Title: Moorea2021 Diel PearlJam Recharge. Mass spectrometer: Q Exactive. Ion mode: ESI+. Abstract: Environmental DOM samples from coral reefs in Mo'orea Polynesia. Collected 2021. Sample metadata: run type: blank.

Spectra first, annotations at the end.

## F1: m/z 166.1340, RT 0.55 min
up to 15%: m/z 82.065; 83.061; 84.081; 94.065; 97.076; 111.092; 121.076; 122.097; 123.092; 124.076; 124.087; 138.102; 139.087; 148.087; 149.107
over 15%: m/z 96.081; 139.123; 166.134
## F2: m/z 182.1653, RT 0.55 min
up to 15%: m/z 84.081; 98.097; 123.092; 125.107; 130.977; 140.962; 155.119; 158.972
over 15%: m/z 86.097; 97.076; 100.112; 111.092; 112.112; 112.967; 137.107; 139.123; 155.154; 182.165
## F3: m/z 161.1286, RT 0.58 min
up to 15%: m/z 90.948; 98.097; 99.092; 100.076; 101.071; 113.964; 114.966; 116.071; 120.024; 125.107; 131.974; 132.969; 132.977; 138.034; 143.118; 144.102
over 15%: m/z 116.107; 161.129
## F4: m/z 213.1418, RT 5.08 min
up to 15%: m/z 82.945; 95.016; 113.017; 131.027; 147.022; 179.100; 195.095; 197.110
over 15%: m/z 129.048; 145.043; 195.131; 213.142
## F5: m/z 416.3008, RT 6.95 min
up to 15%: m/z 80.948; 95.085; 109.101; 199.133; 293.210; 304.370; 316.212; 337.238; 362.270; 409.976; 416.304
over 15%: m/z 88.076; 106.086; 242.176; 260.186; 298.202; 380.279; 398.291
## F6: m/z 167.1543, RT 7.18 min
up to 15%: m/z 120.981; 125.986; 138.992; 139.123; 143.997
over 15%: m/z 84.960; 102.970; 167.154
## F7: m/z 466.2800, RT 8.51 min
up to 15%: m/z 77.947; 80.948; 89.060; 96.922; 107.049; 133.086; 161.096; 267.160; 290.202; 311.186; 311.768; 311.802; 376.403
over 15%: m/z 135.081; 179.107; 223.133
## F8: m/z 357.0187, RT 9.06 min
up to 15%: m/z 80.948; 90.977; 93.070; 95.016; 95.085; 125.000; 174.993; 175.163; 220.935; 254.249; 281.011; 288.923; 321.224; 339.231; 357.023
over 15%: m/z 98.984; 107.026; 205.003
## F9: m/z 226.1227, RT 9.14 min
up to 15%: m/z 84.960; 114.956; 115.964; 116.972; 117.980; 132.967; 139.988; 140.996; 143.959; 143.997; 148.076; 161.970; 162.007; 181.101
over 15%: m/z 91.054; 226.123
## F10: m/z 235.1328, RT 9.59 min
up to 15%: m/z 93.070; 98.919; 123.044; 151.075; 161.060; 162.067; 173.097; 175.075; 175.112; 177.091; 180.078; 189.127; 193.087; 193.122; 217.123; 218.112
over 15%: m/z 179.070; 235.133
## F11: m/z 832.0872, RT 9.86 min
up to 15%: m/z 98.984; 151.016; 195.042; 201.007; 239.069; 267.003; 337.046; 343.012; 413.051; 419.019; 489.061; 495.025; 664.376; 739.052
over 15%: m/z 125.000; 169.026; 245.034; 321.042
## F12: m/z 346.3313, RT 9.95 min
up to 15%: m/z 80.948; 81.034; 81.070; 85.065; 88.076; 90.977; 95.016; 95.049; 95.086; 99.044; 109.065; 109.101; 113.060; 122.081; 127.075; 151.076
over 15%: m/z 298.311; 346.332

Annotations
F1 (166.1340): Likely formula C9H15N3 ([M+H]+, ion C9H16N3+).
Fragment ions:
82.065 = C5H8N+ (C4H8N2 lost)
83.061 = C4H7N2+ (C5H9N lost)
84.081 = C5H10N+ (C4H6N2 lost)
94.065 = C6H8N+ (C3H8N2 lost)
96.081 = C6H10N+ (C3H6N2 lost)
97.076 = C5H9N2+ (C4H7N lost)
111.092 = C6H11N2+ (C3H5N lost)
121.076 = C7H9N2+ (C2H7N lost)
122.097 = C8H12N+ (CH4N2 lost)
123.092 = C7H11N2+ (C2H5N lost)
124.087 = C6H10N3+ (C3H6 lost)
138.102 = C7H12N3+ (C2H4 lost)
139.123 = C8H15N2+ (HCN lost)
149.107 = C9H13N2+ (NH3 lost)
166.134 = C9H16N3+ (precursor)
F2 (182.1653): Likely formula C10H19N3 ([M+H]+, ion C10H20N3+).
Fragment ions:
84.081 = C5H10N+ (C5H10N2 lost)
86.097 = C5H12N+ (C5H8N2 lost)
97.076 = C5H9N2+ (C5H11N lost)
98.097 = C6H12N+ (C4H8N2 lost)
100.112 = C6H14N+ (C4H6N2 lost)
111.092 = C6H11N2+ (C4H9N lost)
112.112 = C7H14N+ (C3H6N2 lost)
123.092 = C7H11N2+ (C3H9N lost)
125.107 = C7H13N2+ (C3H7N lost)
137.107 = C8H13N2+ (C2H7N lost)
139.123 = C8H15N2+ (C2H5N lost)
155.154 = C9H19N2+ (HCN lost)
182.165 = C10H20N3+ (precursor)
F3 (161.1286): Ion formula C7H17N2O2+; adduct and structure open. Likely class: Carboxylic acids and derivatives.
Fragment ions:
98.097 = C6H12N+ (CH5NO2 lost)
99.092 = C5H11N2+ (C2H6O2 lost)
100.076 = C5H10NO+ (C2H7NO lost)
101.071 = C4H9N2O+ (C3H8O lost)
116.071 = C5H10NO2+ (C2H7N lost)
116.107 = C6H14NO+ (CH3NO lost)
125.107 = C7H13N2+ (2 H2O lost)
143.118 = C7H15N2O+ (H2O lost)
144.102 = C7H14NO2+ (NH3 lost)
161.129 = C7H17N2O2+ (precursor)
F4 (213.1418): No confident match or formula.
F5 (416.3008): Ion formula C22H42NO6+; adduct and structure open. Likely class: Fatty Acyls.
Fragment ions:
88.076 = C4H10NO+
106.086 = C4H12NO2+
199.133 = C11H19O3+
242.176 = C13H24NO3+
260.186 = C13H26NO4+
298.202 = C16H28NO4+
362.270 = C22H36NO3+ (3 H2O lost)
380.279 = C22H38NO4+ (2 H2O lost)
398.291 = C22H40NO5+ (H2O lost)
416.304 = C22H42NO6+ (precursor)
F6 (167.1543): Not annotated.
F7 (466.2800): Likely formula C25H36O7 ([M+NH4]+, ion C25H40NO7+). Likely class: Benzene and substituted derivatives.
Ranked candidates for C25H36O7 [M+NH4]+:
0.21 CC(C)(c1ccc(OCCOCCO)cc1)c1ccc(OCCOCCOCCO)cc1 (in silico)
0.79 not listed
Fragment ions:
135.081 = C9H11O+
179.107 = C11H15O2+
223.133 = C13H19O3+
267.160 = C15H23O4+
F8 (357.0187): Unknown.
F9 (226.1227): Ion formula C15H16NO+; adduct and structure open. Likely class: Benzene and substituted derivatives.
Fragment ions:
91.054 = C7H7+
148.076 = C9H10NO+ (C6H6 lost)
181.101 = C14H13+ (CH3NO lost)
226.123 = C15H16NO+ (precursor)
F10 (235.1328): Ion formula C14H19O3+; adduct and structure open.
Fragment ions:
151.075 = C9H11O2+ (C5H8O lost)
161.060 = C10H9O2+ (C4H10O lost)
175.075 = C11H11O2+ (C3H8O lost)
175.112 = C12H15O+ (C2H4O2 lost)
179.070 = C10H11O3+ (C4H8 lost)
189.127 = C13H17O+ (CH2O2 lost)
217.123 = C14H17O2+ (H2O lost)
235.133 = C14H19O3+ (precursor)
F11 (832.0872): No confident match or formula.
F12 (346.3313): Best ion formula, uncertain: C20H44NO3+.
Fragment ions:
81.034 = C5H5O+
81.070 = C6H9+
85.065 = C5H9O+
88.076 = C4H10NO+
95.049 = C6H7O+
95.086 = C7H11+
99.044 = C5H7O2+
109.065 = C7H9O+
109.101 = C8H13+
113.060 = C6H9O2+
122.081 = C4H12NO3+
127.075 = C7H11O2+
298.311 = C19H40NO+ (CH4O2 lost)
346.332 = C20H44NO3+ (precursor)
